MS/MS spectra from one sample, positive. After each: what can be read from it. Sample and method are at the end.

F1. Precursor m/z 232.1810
232.1809|999 "C14H22N3+ precursor",120.0811|697,134.0966|456,175.1230|434 "C11H15N2+ (C3H7N lost)",113.1077|387 "C6H13N2+ (C8H9N lost)",148.1122|241 "C10H14N+ (C4H8N2 lost)",176.1310|184 "C11H16N2+•",161.1074|180 "C10H13N2+ (C4H9N lost)",215.1543|49,189.1384|47,147.0918|40 "C9H11N2+ (C5H11N lost)",56.0504|39 "C3H6N+ (C11H16N2 lost)",149.1200|33,172.1119|32,158.0963|32 "C11H12N+ (C3H10N2 lost)",132.0809|30 "C9H10N+ (C5H12N2 lost)",173.1070|24,146.0958|24,70.0660|17,160.0994|17,135.1044|17,163.1232|17,203.1541|17,160.1123|15,217.1576|15,58.0660|14
Call: Composition C14H22N3+; not identified further. This ion alone may not settle the call. It comes off at 1182 s. Collision energy 40.

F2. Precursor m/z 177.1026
120.0811|999,160.1121|279,134.0966|166,145.0887|95,135.0918|83,58.0661|76 "C3H8N+ (C7H5NO lost)",148.1121|55,177.1034|52 "C10H13N2O+ precursor",118.0866|52,71.0738|24,144.0808|22
Call: Composition C10H13N2O+; not identified further. It comes off at 1187 s. Collision energy 40.

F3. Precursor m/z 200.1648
200.1646|999 "C11H22NO2+ precursor",70.0660|793 "C4H8N+ (C7H14O2 lost)",182.1541|353 "C11H20NO+ (H2O lost)",140.1071|339 "C8H14NO+ (C3H8O lost)",58.0662|335 "C3H8N+ (C8H14O2 lost)",72.0816|254 "C4H10N+ (C7H12O2 lost)",125.0965|99 "C8H13O+ (C3H9NO lost)",71.0500|94 "C4H7O+ (C7H15NO lost)",158.1178|82 "C8H16NO2+ (C3H6 lost)",121.1017|72 "C9H13+ (C2H9NO2 lost)",124.1123|68 "C8H14N+ (C3H8O2 lost)",84.0815|61 "C5H10N+ (C6H12O2 lost)",98.0971|53 "C6H12N+ (C5H10O2 lost)",97.0654|48 "C6H9O+ (C5H13NO lost)",107.0860|45 "C8H11+ (C3H11NO2 lost)",142.1227|45 "C8H16NO+ (C3H6O lost)",111.0810|33 "C7H11O+ (C4H11NO lost)",100.0764|29,122.0971|25,139.1119|23,69.0708|23,55.0189|21,87.0447|20,81.0705|19,83.0863|18,182.1285|17,108.0813|17
Call: Composition C11H22NO2+; not identified further. It comes off at 1180 s. Collision energy 40.

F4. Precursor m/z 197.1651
197.1645|999 "C11H21N2O+ precursor",72.0816|479 "C4H10N+ (C7H11NO lost)",140.1071|407 "C8H14NO+ (C3H7N lost)",179.1543|400 "C11H19N2+ (H2O lost)",154.1228|316 "C9H16NO+ (C2H5N lost)",70.0660|298 "C4H8N+ (C7H13NO lost)",110.0969|277 "C7H12N+ (C4H9NO lost)",58.0661|253 "C3H8N+ (C8H13NO lost)",136.1123|223 "C9H14N+ (C2H7NO lost)",84.0815|187 "C5H10N+ (C6H11NO lost)",180.1382|183,125.0964|170 "C8H13O+ (C3H8N2 lost)",111.0809|169 "C7H11O+ (C4H10N2 lost)",126.0917|160 "C7H12NO+ (C4H9N lost)",56.0504|129 "C3H6N+ (C8H15NO lost)",99.0922|114 "C5H11N2+ (C6H10O lost)",108.0812|102 "C7H10N+ (C4H11NO lost)",180.1743|97,110.0606|93 "C6H8NO+ (C5H13N lost)",122.0969|89,150.1278|87 "C10H16N+ (CH5NO lost)",112.0763|82 "C6H10NO+ (C5H11N lost)",96.0814|75 "C6H10N+ (C5H11NO lost)",142.1229|69 "C8H16NO+ (C3H5N lost)",109.1017|67 "C8H13+ (C3H8N2O lost)",124.1123|67 "C8H14N+ (C3H7NO lost)",137.0960|63 "C9H13O+ (C2H8N2 lost)",82.0658|58 "C5H8N+ (C6H13NO lost)"
Call: Composition C11H21N2O+; not identified further. It comes off at 1182 s. Collision energy 40.

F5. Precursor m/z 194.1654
137.1075|999 "C8H13N2+ (C3H7N lost)",165.1388|553 "C10H17N2+ (CH3N lost)",194.1656|538 "C11H20N3+ precursor",177.1387|523 "C11H17N2+ (NH3 lost)",135.0919|390,120.0812|384,148.1122|145 "C10H14N+ (CH6N2 lost)",108.0813|139 "C7H10N+ (C4H10N2 lost)",110.0969|75 "C7H12N+ (C4H8N2 lost)",58.0661|75 "C3H8N+ (C8H12N2 lost)",70.0660|69 "C4H8N+ (C7H12N2 lost)",96.0814|68 "C6H10N+ (C5H10N2 lost)",134.0967|57,152.1184|52 "C8H14N3+ (C3H6 lost)",94.0658|50 "C6H8N+ (C5H12N2 lost)",124.1125|49 "C8H14N+ (C3H6N2 lost)",95.0609|48 "C5H7N2+ (C6H13N lost)",136.1123|46 "C9H14N+ (C2H6N2 lost)",122.0969|43,84.0816|41 "C5H10N+ (C6H10N2 lost)",152.1070|37,151.1232|37,150.1276|34,123.0921|31,81.0455|30,109.0769|28,111.0924|24,80.0501|23
Call: Composition C11H20N3+; not identified further. It comes off at 1186 s. Collision energy 40.

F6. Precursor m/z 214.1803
214.1806|999 "C12H24NO2+ precursor",58.0661|643 "C3H8N+ (C9H16O2 lost)",154.1228|592 "C9H16NO+ (C3H8O lost)",84.0815|422 "C5H10N+ (C7H14O2 lost)",196.1701|239 "C12H22NO+ (H2O lost)",121.1016|186 "C9H13+ (C3H11NO2 lost)",128.1073|147 "C7H14NO+ (C5H10O lost)",86.0972|128 "C5H12N+ (C7H12O2 lost)",196.1452|113,70.0660|112 "C4H8N+ (C8H16O2 lost)",111.0810|111 "C7H11O+ (C5H13NO lost)",99.0812|109 "C6H11O+ (C6H13NO lost)",98.0972|73 "C6H12N+ (C6H12O2 lost)",97.0654|66 "C6H9O+ (C6H15NO lost)",69.0708|64 "C5H9+ (C7H15NO2 lost)",55.0553|62 "C4H7+ (C8H17NO2 lost)",139.1117|60 "C9H15O+ (C3H9NO lost)",112.1124|58 "C7H14N+ (C5H10O2 lost)",55.0188|54 "C3H3O+ (C9H21NO lost)",72.0818|54 "C4H10N+ (C8H14O2 lost)",99.0920|51,56.0506|49 "C3H6N+ (C9H18O2 lost)",130.0501|47,153.1020|46,156.1386|45 "C9H18NO+ (C3H6O lost)",85.0766|43,111.0559|43,93.0706|39 "C7H9+ (C5H15NO2 lost)"
Call: Composition C12H24NO2+; not identified further. It comes off at 1184 s. Collision energy 40.

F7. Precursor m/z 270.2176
270.2186|999 "C14H28N3O2+ precursor",58.0661|314 "C3H8N+",113.1078|269 "C6H13N2+ (C8H15NO2 lost)",116.1074|235 "C6H14NO+ (C8H14N2O lost)",72.0816|202 "C4H10N+ (C10H18N2O2 lost)",83.0499|197 "C5H7O+ (C9H21N3O lost)",153.1025|184 "C8H13N2O+ (C6H15NO lost)",210.1599|179,98.0971|173 "C6H12N+ (C8H16N2O2 lost)",97.0655|159 "C6H9O+ (C8H19N3O lost)",252.2072|154,96.0450|147 "C5H6NO+ (C9H22N2O lost)",167.1181|140 "C9H15N2O+ (C5H13NO lost)",195.1491|122,138.0916|113 "C8H12NO+ (C6H16N2O lost)",209.1647|89,110.0605|87 "C6H8NO+ (C8H20N2O lost)",85.0768|86 "C4H9N2+ (C10H19NO2 lost)",56.0505|71 "C3H6N+",99.0923|65 "C5H11N2+ (C9H17NO2 lost)",70.0661|59 "C4H8N+",155.1181|58 "C8H15N2O+ (C6H13NO lost)",126.0919|51 "C7H12NO+ (C7H16N2O lost)",168.1387|50 "C10H18NO+ (C4H10N2O lost)",213.1392|50,100.1129|39 "C6H14N+ (C8H14N2O2 lost)",84.0815|34 "C5H10N+ (C9H18N2O2 lost)",98.0608|32 "C5H8NO+ (C9H20N2O lost)"
Call: Ion C14H28N3O2+; neutral C14H27N3O2, RDBE 3; structure open. It comes off at 1184 s. Collision energy 40.

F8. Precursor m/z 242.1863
242.1862|999 "C12H24N3O2+ precursor",88.0764|163 "C4H10NO+ (C8H14N2O lost)",72.0817|148 "C4H10N+ (C8H14N2O2 lost)",58.0661|108 "C3H8N+ (C9H16N2O2 lost)",155.1180|83 "C8H15N2O+ (C4H9NO lost)",70.0661|82 "C4H8N+ (C8H16N2O2 lost)",181.1338|64 "C10H17N2O+ (C2H7NO lost)",182.1262|57,126.0917|56 "C7H12NO+ (C5H12N2O lost)",178.1425|44,113.0716|31 "C5H9N2O+ (C7H15NO lost)",84.0814|30 "C5H10N+ (C7H14N2O2 lost)",124.0760|28 "C7H10NO+ (C5H14N2O lost)",153.1021|28 "C8H13N2O+ (C4H11NO lost)",224.1756|26,139.0866|26 "C7H11N2O+ (C5H13NO lost)",98.0971|25 "C6H12N+ (C6H12N2O2 lost)",71.0499|24 "C4H7O+ (C8H17N3O lost)",212.1758|23,85.0769|23 "C4H9N2+ (C8H15NO2 lost)",56.0505|22 "C3H6N+ (C9H18N2O2 lost)",83.0499|21 "C5H7O+ (C7H17N3O lost)",138.1106|21,99.0922|20 "C5H11N2+ (C7H13NO2 lost)",125.0712|20 "C6H9N2O+ (C6H15NO lost)",138.0914|19 "C8H12NO+ (C4H12N2O lost)",136.0953|18,165.1113|18
Call: C12H24N3O2+ fits the precursor and fragments; [M+H]+ of C12H23N3O2. Structure not assigned. It comes off at 1186 s. Collision energy 40.

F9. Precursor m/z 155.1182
155.1173|999 "C8H15N2O+ precursor",98.0970|921 "C6H12N+ (C2H3NO lost)",137.1075|675 "C8H13N2+ (H2O lost)",58.0661|374 "C3H8N+ (C5H7NO lost)",98.0607|364 "C5H8NO+ (C3H7N lost)",85.0768|263 "C4H9N2+ (C4H6O lost)",70.0660|214 "C4H8N+ (C4H7NO lost)",56.0505|205 "C3H6N+ (C5H9NO lost)",83.0611|149 "C4H7N2+ (C4H8O lost)",112.1126|129 "C7H14N+ (HNCO lost)",138.0910|111,126.0917|108 "C7H12NO+ (CH3N lost)",99.0639|106,57.0583|105,84.0816|101 "C5H10N+ (C3H5NO lost)",113.1076|91 "C6H13N2+ (C2H2O lost)",138.1277|87,95.0862|86 "C7H11+ (CH4N2O lost)",113.0716|78 "C5H9N2O+ (C3H6 lost)",96.0814|68 "C6H10N+ (C2H5NO lost)",114.0997|68,82.0660|67 "C5H8N+ (C3H7NO lost)",59.0502|64 "C3H7O+ (C5H8N2 lost)",55.0552|63 "C4H7+ (C4H8N2O lost)",83.0499|62 "C5H7O+ (C3H8N2 lost)",112.0842|58,110.0969|57 "C7H12N+ (CH3NO lost)",110.0608|48 "C6H8NO+ (C2H7N lost)"
Call: Composition C8H15N2O+; not identified further. It comes off at 1184 s. Collision energy 40.

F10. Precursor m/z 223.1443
70.0660|999 "C4H8N+ (C8H11NO2 lost)",177.1388|915 "C11H17N2+ (CH2O2 lost)",98.0970|823 "C6H12N+ (C6H7NO2 lost)",137.1074|655 "C8H13N2+ (C4H6O2 lost)",223.1448|623 "C12H19N2O2+ precursor",135.0918|580,97.0767|530 "C5H9N2+ (C7H10O2 lost)",108.0813|500 "C7H10N+ (C5H9NO2 lost)",58.0661|490 "C3H8N+ (C9H11NO2 lost)",148.0758|468 "C9H10NO+ (C3H9NO lost)",84.0815|443 "C5H10N+ (C7H9NO2 lost)",96.0814|429 "C6H10N+ (C6H9NO2 lost)",194.1661|413,123.0920|391 "C7H11N2+ (C5H8O2 lost)",122.0969|390,166.1221|351,98.0607|342 "C5H8NO+ (C7H11NO lost)",126.0917|327 "C7H12NO+ (C5H7NO lost)",154.1228|324 "C9H16NO+ (C3H3NO lost)",179.1268|318,110.0969|295 "C7H12N+ (C5H7NO2 lost)",127.0950|280,138.0916|276 "C8H12NO+ (C4H7NO lost)",165.1387|269 "C10H17N2+ (C2H2O2 lost)",111.0924|268 "C6H11N2+ (C6H8O2 lost)",109.0848|264,124.1126|252 "C8H14N+ (C4H5NO2 lost)",165.1018|236
Call: Composition C12H19N2O2+; not identified further. This ion alone may not settle the call. It comes off at 1181 s. Collision energy 40.

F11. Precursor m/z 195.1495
195.1495|999 "C11H19N2O+ precursor",126.0916|651 "C7H12NO+ (C4H7N lost)",70.0660|343 "C4H8N+ (C7H11NO lost)",138.0916|260 "C8H12NO+ (C3H7N lost)",84.0815|189 "C5H10N+ (C6H9NO lost)",98.0970|148 "C6H12N+ (C5H7NO lost)",138.1111|142,58.0661|134 "C3H8N+ (C8H11NO lost)",137.1074|125 "C8H13N2+ (C3H6O lost)",110.0970|123 "C7H12N+ (C4H7NO lost)",166.1431|100,120.0811|100,178.1421|97,124.0760|88 "C7H10NO+ (C4H9N lost)",96.0814|86 "C6H10N+ (C5H9NO lost)",108.0813|85 "C7H10N+ (C4H9NO lost)",138.1274|83,135.0918|76,153.1021|68 "C8H13N2O+ (C3H6 lost)",72.0816|67 "C4H10N+ (C7H9NO lost)",152.1072|67 "C9H14NO+ (C2H5N lost)",177.1390|65 "C11H17N2+ (H2O lost)",56.0504|59 "C3H6N+ (C8H13NO lost)",110.0606|55 "C6H8NO+ (C5H11N lost)",136.1120|52 "C9H14N+ (C2H5NO lost)",121.0845|51,136.0958|49,85.0767|42 "C4H9N2+ (C7H10O lost)"
Call: Composition C11H19N2O+; not identified further. It comes off at 1182 s. Collision energy 40.

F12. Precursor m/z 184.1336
126.0917|999 "C7H12NO+ (C3H6O lost)",184.1329|952 "C10H18NO2+ precursor",166.1228|814 "C10H16NO+ (H2O lost)",84.0815|553 "C5H10N+ (C5H8O2 lost)",85.0655|437 "C5H9O+ (C5H9NO lost)",58.0661|361 "C3H8N+ (C7H10O2 lost)",108.0813|286 "C7H10N+ (C3H8O2 lost)",137.0963|233 "C9H13O+ (CH5NO lost)",100.0763|195 "C5H10NO+ (C5H8O lost)",124.1124|160 "C8H14N+ (C2H4O2 lost)",142.1229|146 "C8H16NO+ (C2H2O lost)",57.0709|123 "C4H9+ (C6H9NO2 lost)",67.0551|120 "C5H7+ (C5H11NO2 lost)",88.0765|118 "C4H10NO+ (C6H8O lost)",82.0658|116 "C5H8N+ (C5H10O2 lost)",141.0914|74 "C8H13O2+ (C2H5N lost)",123.0808|73 "C8H11O+ (C2H7NO lost)",97.0654|72 "C6H9O+ (C4H9NO lost)",72.0816|71 "C4H10N+ (C6H8O2 lost)",124.0761|69 "C7H10NO+ (C3H8O lost)",109.0654|64 "C7H9O+ (C3H9NO lost)",85.0765|63,98.0970|58 "C6H12N+ (C4H6O2 lost)",167.1066|51,96.0813|51 "C6H10N+ (C4H8O2 lost)",56.0505|45 "C3H6N+ (C7H12O2 lost)",155.1067|41 "C9H15O2+ (CH3N lost)",122.0967|40
Call: Composition C10H18NO2+; not identified further. It comes off at 1180 s. Collision energy 40.

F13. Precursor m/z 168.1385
58.0661|999 "C3H8N+ (C7H10O lost)",168.1381|333 "C10H18NO+ precursor",125.0965|271 "C8H13O+ (C2H5N lost)",109.1017|243 "C8H13+ (C2H5NO lost)",111.0809|209 "C7H11O+ (C3H7N lost)",70.0660|157 "C4H8N+ (C6H10O lost)",84.0815|80 "C5H10N+ (C5H8O lost)",107.0861|77 "C8H11+ (C2H7NO lost)",151.1232|72,151.1115|69,139.1119|65 "C9H15O+ (CH3N lost)",110.0967|59 "C7H12N+ (C3H6O lost)",98.0970|50 "C6H12N+ (C4H6O lost)",126.0917|48 "C7H12NO+ (C3H6 lost)",67.0552|47 "C5H7+ (C5H11NO lost)",83.0499|47 "C5H7O+ (C5H11N lost)",93.0705|46 "C7H9+ (C3H9NO lost)",96.0814|41 "C6H10N+ (C4H8O lost)",81.0707|38,110.0604|35,55.0552|34,121.1016|33,109.0768|31,82.0657|30,108.0812|27,139.0869|27,56.0505|26,83.0862|26
Call: Composition C10H18NO+; not identified further. It comes off at 1180 s. Collision energy 40.

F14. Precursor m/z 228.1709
228.1708|999 "C11H22N3O2+ precursor",58.0661|204 "C3H8N+ (C8H14N2O2 lost)",168.1129|99,74.0609|93 "C3H8NO+ (C8H14N2O lost)",155.1180|57 "C8H15N2O+ (C3H7NO lost)",125.0713|55 "C6H9N2O+ (C5H13NO lost)",198.1602|53,84.0815|51 "C5H10N+ (C6H12N2O2 lost)",112.0761|45 "C6H10NO+ (C5H12N2O lost)",113.0714|34 "C5H9N2O+ (C6H13NO lost)",168.1370|33,85.0767|31 "C4H9N2+ (C7H13NO2 lost)",167.1178|30 "C9H15N2O+ (C2H7NO lost)",154.1226|25 "C9H16NO+ (C2H6N2O lost)",59.0614|24 "C2H7N2+ (C9H15NO2 lost)",70.0658|22 "C4H8N+ (C7H14N2O2 lost)",124.0760|19 "C7H10NO+ (C4H12N2O lost)",98.0972|19 "C6H12N+ (C5H10N2O2 lost)",128.1070|18 "C7H14NO+ (C4H8N2O lost)",158.1179|16 "C8H16NO2+ (C3H6N2 lost)",59.0501|15 "C3H7O+ (C8H15N3O lost)",72.0816|15 "C4H10N+ (C7H12N2O2 lost)",109.0765|14 "C6H9N2+ (C5H13NO2 lost)",127.0866|14 "C6H11N2O+ (C5H11NO lost)",71.0500|14 "C4H7O+ (C7H15N3O lost)",96.0450|14 "C5H6NO+ (C6H16N2O lost)",83.0497|13 "C5H7O+ (C6H15N3O lost)",210.1599|13
Call: Composition C11H22N3O2+; not identified further. This ion alone may not settle the call. It comes off at 1185 s. Collision energy 40.

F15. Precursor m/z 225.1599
58.0661|999 "C3H8N+ (C9H13NO2 lost)",168.1384|620 "C10H18NO+ (C2H3NO lost)",125.0965|556 "C8H13O+ (C4H8N2O lost)",84.0815|397 "C5H10N+ (C7H11NO2 lost)",70.0660|356 "C4H8N+ (C8H13NO2 lost)",164.1435|241 "C11H18N+ (CH3NO2 lost)",182.1540|238 "C11H20NO+ (HNCO lost)",124.1124|201 "C8H14N+ (C4H7NO2 lost)",225.1584|180 "C12H21N2O2+ precursor",208.1691|160,207.1858|156,150.1280|121 "C10H16N+ (C2H5NO2 lost)",98.0971|112 "C6H12N+ (C6H9NO2 lost)",156.1386|101 "C9H18NO+ (C3H3NO lost)",110.0970|100 "C7H12N+ (C5H9NO2 lost)",108.0812|92 "C7H10N+ (C5H11NO2 lost)",107.0860|90 "C8H11+ (C4H10N2O2 lost)",152.1073|90 "C9H14NO+ (C3H7NO lost)",179.1541|87,72.0816|86 "C4H10N+ (C8H11NO2 lost)",83.0499|83 "C5H7O+ (C7H14N2O lost)",122.0968|74,137.1075|74 "C8H13N2+ (C4H8O2 lost)",142.1230|74 "C8H16NO+ (C4H5NO lost)",81.0707|74 "C6H9+ (C6H12N2O2 lost)",167.1178|68 "C9H15N2O+ (C3H6O lost)",85.0768|67 "C4H9N2+ (C8H12O2 lost)",56.0505|65 "C3H6N+ (C9H15NO2 lost)"
Call: Composition C12H21N2O2+; not identified further. This ion alone may not settle the call. It comes off at 1183 s. Collision energy 40.

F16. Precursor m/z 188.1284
188.1284|999 "C9H18NO3+ precursor",142.1228|443 "C8H16NO+ (CH2O2 lost)",84.0815|401 "C5H10N+ (C4H8O3 lost)",124.1124|378 "C8H14N+ (CH2O2 + H2O lost)",160.1333|272 "C8H18NO2+ (CO lost)",170.1177|161 "C9H16NO2+ (H2O lost)",128.1073|144 "C7H14NO+ (C2H4O2 lost)",58.0661|101 "C3H8N+ (C6H10O3 lost)",99.0811|99 "C6H11O+ (C3H7NO2 lost)",81.0706|84 "C6H9+ (C3H9NO3 lost)",70.0659|73 "C4H8N+ (C5H10O3 lost)",55.0552|71 "C4H7+ (C5H11NO3 lost)",88.0400|70 "C3H6NO2+ (C6H12O lost)",85.0655|57 "C5H9O+ (C4H9NO2 lost)",172.1123|56,72.0453|54 "C3H6NO+ (C6H12O2 lost)",56.0504|45 "C3H6N+ (C6H12O3 lost)",107.0861|44 "C8H11+ (CH7NO3 lost)",100.0763|40 "C5H10NO+ (C4H8O2 lost)",152.1070|39 "C9H14NO+ (2 H2O lost)",173.1205|39,83.0863|38 "C6H11+ (C3H7NO3 lost)",86.0607|37 "C4H8NO+ (C5H10O2 lost)",97.1017|33 "C7H13+ (C2H5NO3 lost)",158.0964|32,84.0452|28 "C4H6NO+ (C5H12O2 lost)",145.0889|26,98.0971|23 "C6H12N+ (C3H6O3 lost)"
Call: Composition C9H18NO3+; not identified further. It comes off at 1186 s. Collision energy 40.

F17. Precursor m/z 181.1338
181.1334|999 "C10H17N2O+ precursor",84.0815|286 "C5H10N+ (C5H7NO lost)",124.0760|218 "C7H10NO+ (C3H7N lost)",58.0661|139 "C3H8N+ (C7H9NO lost)",164.1070|125 "C10H14NO+ (NH3 lost)",138.0915|117 "C8H12NO+ (C2H5N lost)",124.1123|107 "C8H14N+ (C2H3NO lost)",72.0816|96 "C4H10N+ (C6H7NO lost)",70.0660|95 "C4H8N+ (C6H9NO lost)",112.1125|72 "C7H14N+ (C3H3NO lost)",110.0606|67 "C6H8NO+ (C4H9N lost)",86.0971|66 "C5H12N+ (C5H5NO lost)",135.0918|65,82.0658|55 "C5H8N+ (C5H9NO lost)",56.0505|51 "C3H6N+ (C7H11NO lost)",123.0920|49 "C7H11N2+ (C3H6O lost)",152.1175|48,98.0970|45 "C6H12N+ (C4H5NO lost)",122.0967|44,138.1274|42,96.0814|38 "C6H10N+ (C4H7NO lost)",125.0713|37 "C6H9N2O+ (C4H8 lost)",83.0500|33 "C5H7O+ (C5H10N2 lost)",70.0296|31 "C3H4NO+ (C7H13N lost)",163.1226|29,83.0611|25 "C4H7N2+ (C6H10O lost)",110.0969|25 "C7H12N+ (C3H5NO lost)",94.0657|25 "C6H8N+ (C4H9NO lost)"
Call: Composition C10H17N2O+; not identified further. It comes off at 1180 s. Collision energy 40.

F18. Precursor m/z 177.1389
120.0811|999,177.1384|496 "C11H17N2+ precursor",160.1121|260 "C11H14N+ (NH3 lost)",134.0966|149,135.0918|81,145.0886|79,58.0661|73 "C3H8N+ (C8H9N lost)",148.1121|60 "C10H14N+ (CH3N lost)",118.0866|52,71.0738|25,144.0806|21
Call: Composition C11H17N2+; not identified further. It comes off at 1185 s. Collision energy 40.

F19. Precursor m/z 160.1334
142.1228|999 "C8H16NO+ (H2O lost)",84.0815|559 "C5H10N+ (C3H8O2 lost)",145.0887|268,160.1328|253 "C8H18NO2+ precursor",58.0661|232 "C3H8N+ (C5H10O2 lost)",144.0809|85,100.0763|50 "C5H10NO+ (C3H8O lost)",124.1123|42 "C8H14N+ (2 H2O lost)",117.0578|40,132.0811|38,131.0731|28,99.0810|21,158.0965|20
Call: Composition C8H18NO2+; not identified further. It comes off at 1184 s. Collision energy 40.

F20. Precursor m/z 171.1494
171.1490|999 "C9H19N2O+ precursor",85.0655|821 "C5H9O+ (C4H10N2 lost)",58.0661|717 "C3H8N+ (C6H11NO lost)",112.1125|560 "C7H14N+ (C2H5NO lost)",154.1227|489 "C9H16NO+ (NH3 lost)",111.0809|457 "C7H11O+ (C2H8N2 lost)",72.0452|424 "C3H6NO+ (C6H13N lost)",70.0660|382 "C4H8N+ (C5H11NO lost)",89.0716|316 "C3H9N2O+ (C6H10 lost)",113.1078|210 "C6H13N2+ (C3H6O lost)",55.0552|175 "C4H7+ (C5H12N2O lost)",56.0505|165 "C3H6N+ (C6H13NO lost)",96.0814|163 "C6H10N+ (C3H9NO lost)",84.0815|123 "C5H10N+ (C4H9NO lost)",71.0693|122,111.0921|107 "C6H11N2+ (C3H8O lost)",98.0971|106 "C6H12N+ (C3H7NO lost)",125.0964|104 "C8H13O+ (CH6N2 lost)",114.0917|100 "C6H12NO+ (C3H7N lost)",83.0862|96 "C6H11+ (C3H8N2O lost)",129.1106|94,67.0551|75 "C5H7+ (C4H12N2O lost)",127.1121|72 "C8H15O+ (CH4N2 lost)",69.0706|69 "C5H9+ (C4H10N2O lost)",129.1022|67 "C6H13N2O+ (C3H6 lost)",112.0763|58 "C6H10NO+ (C3H9N lost)",71.0500|56 "C4H7O+ (C5H12N2 lost)",128.1073|43 "C7H14NO+ (C2H5N lost)"
Call: Ion C9H19N2O+, likely [M+H]+ of C9H18N2O; structure open. It comes off at 1180 s. Collision energy 40.

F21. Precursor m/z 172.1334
111.0809|999 "C7H11O+ (C2H7NO lost)",58.0661|957 "C3H8N+ (C6H10O2 lost)",172.1334|852 "C9H18NO2+ precursor",112.1125|847 "C7H14N+ (C2H4O2 lost)",154.1227|647 "C9H16NO+ (H2O lost)",74.0609|462 "C3H8NO+ (C6H10O lost)",112.0764|382 "C6H10NO+ (C3H8O lost)",114.0918|381 "C6H12NO+ (C3H6O lost)",56.0505|300 "C3H6N+ (C6H12O2 lost)",70.0660|219 "C4H8N+ (C5H10O2 lost)",98.0971|192 "C6H12N+ (C3H6O2 lost)",97.0654|190 "C6H9O+ (C3H9NO lost)",125.0964|188 "C8H13O+ (CH5NO lost)",55.0552|145 "C4H7+ (C5H11NO2 lost)",84.0815|128 "C5H10N+ (C4H8O2 lost)",113.1159|115,96.0812|110 "C6H10N+ (C3H8O2 lost)",69.0707|106 "C5H9+ (C4H9NO2 lost)",157.0889|102,95.0861|95 "C7H11+ (C2H7NO2 lost)",72.0454|93 "C3H6NO+ (C6H12O lost)",85.0653|91 "C5H9O+ (C4H9NO lost)",72.0817|85 "C4H10N+ (C5H8O2 lost)",57.0708|85 "C4H9+ (C5H9NO2 lost)",113.1080|81,86.0689|80,155.1264|80,112.0843|78
Call: Composition C9H18NO2+; not identified further. It comes off at 1185 s. Collision energy 40.

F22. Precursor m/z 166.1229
166.1226|999 "C10H16NO+ precursor",148.1122|299 "C10H14N+ (H2O lost)",108.0813|273 "C7H10N+ (C3H6O lost)",124.0761|183 "C7H10NO+ (C3H6 lost)",137.0839|90 "C8H11NO+•",137.1072|74,96.0814|73 "C6H10N+ (C4H6O lost)",109.0768|69,124.1123|67 "C8H14N+ (C2H2O lost)",82.0659|63 "C5H8N+ (C5H8O lost)",70.0660|58 "C4H8N+ (C6H8O lost)",122.0969|54,79.0550|43 "C6H7+ (C4H9NO lost)",136.0757|43 "C8H10NO+ (C2H6 lost)",138.0917|41 "C8H12NO+ (C2H4 lost)",67.0552|31 "C5H7+ (C5H9NO lost)",123.0918|31,94.0658|30 "C6H8N+ (C4H8O lost)",138.1278|30 "C9H16N+ (CO lost)",58.0662|27 "C3H8N+ (C7H8O lost)",120.0813|26,55.0552|25 "C4H7+ (C6H9NO lost)",124.0869|24,56.0505|23 "C3H6N+ (C7H10O lost)",110.0603|23 "C6H8NO+ (C4H8 lost)",149.1178|22,81.0705|20 "C6H9+ (C4H7NO lost)",149.1072|19
Call: Composition C10H16NO+; not identified further. It comes off at 1180 s. Collision energy 40.

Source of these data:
Organism or sample type: Mus musculus
Acquired on: Thermo Q Exactive Plus Orbitrap
This injection: method: positive ion mode, reversed phase C18; genotype: Fgf21 floxed control (wild type); material: heart; treatment: transverse aortic constriction; time: 8 weeks post-surgery; chromatography: Reversed phase; ACQUITY UPLC CSH C18 (100 x 2.1mm,1.7um)
Project: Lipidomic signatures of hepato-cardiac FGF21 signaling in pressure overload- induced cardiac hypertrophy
